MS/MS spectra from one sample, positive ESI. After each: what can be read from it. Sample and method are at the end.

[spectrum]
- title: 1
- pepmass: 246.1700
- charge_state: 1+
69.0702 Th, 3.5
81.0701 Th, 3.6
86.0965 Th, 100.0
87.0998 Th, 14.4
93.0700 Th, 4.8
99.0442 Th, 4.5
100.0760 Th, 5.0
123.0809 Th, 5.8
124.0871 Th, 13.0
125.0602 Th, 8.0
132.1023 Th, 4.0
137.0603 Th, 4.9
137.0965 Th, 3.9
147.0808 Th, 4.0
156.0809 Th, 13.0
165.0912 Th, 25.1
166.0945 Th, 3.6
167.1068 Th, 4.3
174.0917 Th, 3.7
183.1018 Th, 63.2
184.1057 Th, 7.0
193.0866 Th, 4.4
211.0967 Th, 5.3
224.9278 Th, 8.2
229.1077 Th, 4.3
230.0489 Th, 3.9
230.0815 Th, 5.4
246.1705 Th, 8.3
Ion formula C12H24NO4+; adduct and structure open. Confidence 0.99. tR 108 s.
Peak formulas, by exact mass: m/z 246.1705 C12H24NO4+ (precursor); m/z 183.1018 C10H15O3+ (loss of C2H9NO); m/z 167.1068 C10H15O2+ (loss of C2H9NO2); m/z 165.0912 C10H13O2+ (loss of C2H11NO2); m/z 125.0602 C7H9O2+; m/z 123.0809 C8H11O+; m/z 100.0760 C5H10NO+; m/z 99.0442 C5H7O2+; m/z 93.0700 C7H9+; m/z 86.0965 C5H12N+

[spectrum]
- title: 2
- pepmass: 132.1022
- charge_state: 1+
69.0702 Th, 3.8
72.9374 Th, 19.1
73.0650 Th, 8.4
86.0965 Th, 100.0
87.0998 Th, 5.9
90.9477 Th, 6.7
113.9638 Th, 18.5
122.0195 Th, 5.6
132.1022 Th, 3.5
Ion C6H14NO2+, likely [M+H]+ of C6H13NO2; structure open. Class: Carboxylic acids and derivatives. Confidence 0.99. tR 113 s.
Peak formulas, by exact mass: m/z 132.1022 C6H14NO2+ (precursor); m/z 86.0965 C5H12N+ (loss of CH2O2); m/z 73.0650 C4H9O+ (loss of C2H5NO)
Ranked candidates for C6H13NO2 [M+H]+: Leucine, CC(C)CC(N)C(=O)O 0.23; Isoleucine, CCC(C)C(N)C(=O)O 0.12; Norleucine, CCCCC(N)C(=O)O 0.05; not listed 0.60

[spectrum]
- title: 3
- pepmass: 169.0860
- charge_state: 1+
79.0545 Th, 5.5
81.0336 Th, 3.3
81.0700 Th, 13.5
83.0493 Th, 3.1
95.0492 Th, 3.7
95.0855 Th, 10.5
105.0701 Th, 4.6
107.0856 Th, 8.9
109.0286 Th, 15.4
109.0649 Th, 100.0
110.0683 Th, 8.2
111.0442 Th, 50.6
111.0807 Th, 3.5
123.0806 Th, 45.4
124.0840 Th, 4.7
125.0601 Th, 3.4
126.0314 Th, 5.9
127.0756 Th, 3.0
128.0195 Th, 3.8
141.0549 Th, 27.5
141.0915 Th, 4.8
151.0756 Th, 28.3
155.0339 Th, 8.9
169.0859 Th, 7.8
Ion formula C9H13O3+; adduct and structure open. Confidence 1.00. tR 113 s.
Peak formulas, by exact mass: m/z 169.0859 C9H13O3+ (precursor); m/z 151.0756 C9H11O2+ (loss of H2O); m/z 141.0915 C8H13O2+ (loss of CO); m/z 141.0549 C7H9O3+ (loss of C2H4); m/z 123.0806 C8H11O+ (loss of CH2O2); m/z 111.0442 C6H7O2+ (loss of C3H6O); m/z 109.0649 C7H9O+ (loss of C2H4O2); m/z 109.0286 C6H5O2+ (loss of C3H8O); m/z 107.0856 C8H11+ (loss of CH2O3); m/z 105.0701 C8H9+ (loss of CH2O2 + H2O); m/z 95.0855 C7H11+ (loss of C2H2O3); m/z 81.0700 C6H9+ (loss of C3H4O3); m/z 79.0545 C6H7+ (loss of C3H6O3)
Ranked candidates for C9H12O3 [M+H]+: 3-methyl-2-(3-oxobutyl)-2H-furan-5-one, CC(=O)CCC1OC(=O)C=C1C 0.16; Epoxyoxophorone, CC1(C)CC(=O)C2OC2(C)C1=O 0.04; 2-(3-oxobutyl)cyclopentane-1,3-dione, CC(=O)CCC1C(=O)CCC1=O 0.03; CC(=O)CCC1=C(C)COC1=O (in silico) 0.03; not listed 0.74

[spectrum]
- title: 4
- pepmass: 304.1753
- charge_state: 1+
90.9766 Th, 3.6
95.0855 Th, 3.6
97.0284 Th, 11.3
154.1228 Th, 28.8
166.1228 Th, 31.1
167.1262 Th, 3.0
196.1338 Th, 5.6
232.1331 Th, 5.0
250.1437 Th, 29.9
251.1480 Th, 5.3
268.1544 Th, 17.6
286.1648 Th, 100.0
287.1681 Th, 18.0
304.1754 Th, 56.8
Ion C14H26NO6+, likely [M+H]+ of C14H25NO6; structure open. Confidence 0.99. tR 116 s.
Peak formulas, by exact mass: m/z 304.1754 C14H26NO6+ (precursor); m/z 286.1648 C14H24NO5+ (loss of H2O); m/z 268.1544 C14H22NO4+ (loss of 2 H2O); m/z 250.1437 C14H20NO3+ (loss of 3 H2O); m/z 232.1331 C14H18NO2+ (loss of H8O4); m/z 196.1338 C11H18NO2+; m/z 166.1228 C10H16NO+; m/z 154.1228 C9H16NO+; m/z 97.0284 C5H5O2+
Ranked candidates for C14H25NO6 [M+H]+: O=C(O)CC1(CNCC2(O)OCC(O)C2O)CCCCC1 (in silico) 0.14; CC(C)CC1CC(=O)N(CC2(O)OCC(O)C(O)C2O)C1 0.03; not listed 0.83

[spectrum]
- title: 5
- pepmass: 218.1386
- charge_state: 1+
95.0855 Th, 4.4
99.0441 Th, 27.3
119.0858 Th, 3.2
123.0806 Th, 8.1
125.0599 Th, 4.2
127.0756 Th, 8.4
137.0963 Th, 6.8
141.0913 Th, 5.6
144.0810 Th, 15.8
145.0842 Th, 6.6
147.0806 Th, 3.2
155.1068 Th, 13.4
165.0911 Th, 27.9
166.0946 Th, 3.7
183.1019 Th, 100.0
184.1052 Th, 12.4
Ion C10H20NO4+, likely [M+NH4]+ of C10H16O4; structure open. Confidence 0.98. tR 116 s.
Peak formulas, by exact mass: m/z 183.1019 C10H15O3+ (loss of H2O + NH3); m/z 165.0911 C10H13O2+ (loss of 2 H2O + NH3); m/z 155.1068 C9H15O2+ (loss of CH5NO2); m/z 141.0913 C8H13O2+ (loss of C2H7NO2); m/z 137.0963 C9H13O+ (loss of CH7NO3); m/z 127.0756 C7H11O2+ (loss of C3H9NO2); m/z 125.0599 C7H9O2+ (loss of C3H11NO2); m/z 123.0806 C8H11O+ (loss of C2H9NO3); m/z 99.0441 C5H7O2+; m/z 95.0855 C7H11+
Ranked candidates for C10H16O4 [M+NH4]+: 6,9-dioxo-decanoic acid, CC(=O)CCC(=O)CCCCC(=O)O 0.17; not listed 0.83

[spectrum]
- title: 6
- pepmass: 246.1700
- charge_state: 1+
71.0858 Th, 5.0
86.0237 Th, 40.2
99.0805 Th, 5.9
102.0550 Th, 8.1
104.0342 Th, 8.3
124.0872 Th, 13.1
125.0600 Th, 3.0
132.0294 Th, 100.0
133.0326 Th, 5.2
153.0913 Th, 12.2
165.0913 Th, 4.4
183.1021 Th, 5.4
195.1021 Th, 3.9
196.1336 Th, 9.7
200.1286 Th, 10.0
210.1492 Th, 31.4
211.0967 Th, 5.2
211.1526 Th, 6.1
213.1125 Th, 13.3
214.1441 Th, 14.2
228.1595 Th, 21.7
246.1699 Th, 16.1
Ion formula C12H24NO4+; adduct and structure open. Confidence 0.99. tR 119 s.
Peak formulas, by exact mass: m/z 246.1699 C12H24NO4+ (precursor); m/z 228.1595 C12H22NO3+ (loss of H2O); m/z 214.1441 C11H20NO3+ (loss of CH4O); m/z 210.1492 C12H20NO2+ (loss of 2 H2O); m/z 200.1286 C10H18NO3+ (loss of C2H6O); m/z 196.1336 C11H18NO2+ (loss of CH6O2); m/z 183.1021 C10H15O3+ (loss of C2H9NO); m/z 165.0913 C10H13O2+ (loss of C2H11NO2); m/z 153.0913 C9H13O2+ (loss of C3H11NO2); m/z 132.0294 C4H6NO4+; m/z 104.0342 C3H6NO3+; m/z 102.0550 C4H8NO2+; m/z 99.0805 C6H11O+; m/z 86.0237 C3H4NO2+; m/z 71.0858 C5H11+

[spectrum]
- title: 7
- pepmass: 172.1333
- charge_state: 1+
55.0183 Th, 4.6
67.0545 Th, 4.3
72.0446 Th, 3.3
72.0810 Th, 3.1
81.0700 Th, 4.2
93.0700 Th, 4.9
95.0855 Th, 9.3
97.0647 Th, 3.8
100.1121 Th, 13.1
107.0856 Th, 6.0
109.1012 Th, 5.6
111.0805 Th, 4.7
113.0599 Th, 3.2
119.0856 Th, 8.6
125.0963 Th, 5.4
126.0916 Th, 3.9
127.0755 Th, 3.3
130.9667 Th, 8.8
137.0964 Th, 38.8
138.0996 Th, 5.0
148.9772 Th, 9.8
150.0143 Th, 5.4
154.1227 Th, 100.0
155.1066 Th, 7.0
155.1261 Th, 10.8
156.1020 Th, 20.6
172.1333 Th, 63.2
Ion formula C9H18NO2+; adduct and structure open. Confidence 0.99. tR 126 s.
Peak formulas, by exact mass: m/z 172.1333 C9H18NO2+ (precursor); m/z 156.1020 C8H14NO2+ (loss of CH4); m/z 155.1066 C9H15O2+ (loss of NH3); m/z 154.1227 C9H16NO+ (loss of H2O); m/z 137.0964 C9H13O+ (loss of H2O + NH3); m/z 125.0963 C8H13O+ (loss of CH5NO); m/z 119.0856 C9H11+ (loss of 2 H2O + NH3); m/z 111.0805 C7H11O+ (loss of C2H7NO); m/z 109.1012 C8H13+ (loss of CH5NO2); m/z 107.0856 C8H11+ (loss of CH7NO2); m/z 100.1121 C6H14N+ (loss of C3H4O2); m/z 95.0855 C7H11+ (loss of C2H7NO2); m/z 93.0700 C7H9+ (loss of C2H9NO2); m/z 81.0700 C6H9+ (loss of C3H9NO2); m/z 67.0545 C5H7+; m/z 55.0183 C3H3O+
Ranked candidates for C9H17NO2 [M+H]+: gabapentin, NCC1(CC(=O)O)CCCCC1 0.48; not listed 0.52

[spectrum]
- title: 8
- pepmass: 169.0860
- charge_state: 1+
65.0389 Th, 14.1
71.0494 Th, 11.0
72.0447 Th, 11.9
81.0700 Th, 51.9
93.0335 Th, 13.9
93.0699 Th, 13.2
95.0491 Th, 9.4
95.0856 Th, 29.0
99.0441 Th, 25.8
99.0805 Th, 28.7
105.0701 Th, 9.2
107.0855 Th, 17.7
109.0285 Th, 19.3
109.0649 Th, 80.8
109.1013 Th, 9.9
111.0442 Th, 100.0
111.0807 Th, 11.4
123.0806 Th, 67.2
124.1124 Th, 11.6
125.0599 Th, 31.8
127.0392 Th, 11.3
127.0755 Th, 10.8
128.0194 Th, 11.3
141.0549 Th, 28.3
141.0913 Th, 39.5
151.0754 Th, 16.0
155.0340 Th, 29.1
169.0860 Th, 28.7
Ion formula C9H13O3+; adduct and structure open. Confidence 1.00. tR 127 s.
Peak formulas, by exact mass: m/z 169.0860 C9H13O3+ (precursor); m/z 151.0754 C9H11O2+ (loss of H2O); m/z 141.0913 C8H13O2+ (loss of CO); m/z 141.0549 C7H9O3+ (loss of C2H4); m/z 127.0755 C7H11O2+ (loss of C2H2O); m/z 127.0392 C6H7O3+ (loss of C3H6); m/z 125.0599 C7H9O2+ (loss of C2H4O); m/z 123.0806 C8H11O+ (loss of CH2O2); m/z 111.0807 C7H11O+ (loss of C2H2O2); m/z 111.0442 C6H7O2+ (loss of C3H6O); m/z 109.0649 C7H9O+ (loss of C2H4O2); m/z 109.0285 C6H5O2+ (loss of C3H8O); m/z 107.0855 C8H11+ (loss of CH2O3); m/z 105.0701 C8H9+ (loss of CH2O2 + H2O); m/z 99.0805 C6H11O+ (loss of C3H2O2); m/z 99.0441 C5H7O2+ (loss of C4H6O); m/z 95.0856 C7H11+ (loss of C2H2O3); m/z 95.0491 C6H7O+ (loss of C3H6O2); m/z 93.0699 C7H9+ (loss of C2H4O3); m/z 93.0335 C6H5O+ (loss of C3H8O2); m/z 81.0700 C6H9+ (loss of C3H4O3); m/z 71.0494 C4H7O+ (loss of C5H6O2); m/z 65.0389 C5H5+
Ranked candidates for C9H12O3 [M+H]+: 3-methyl-2-(3-oxobutyl)-2H-furan-5-one, CC(=O)CCC1OC(=O)C=C1C 0.16; Epoxyoxophorone, CC1(C)CC(=O)C2OC2(C)C1=O 0.04; 2-(3-oxobutyl)cyclopentane-1,3-dione, CC(=O)CCC1C(=O)CCC1=O 0.03; CC(=O)CCC1=C(C)COC1=O (in silico) 0.03; not listed 0.74
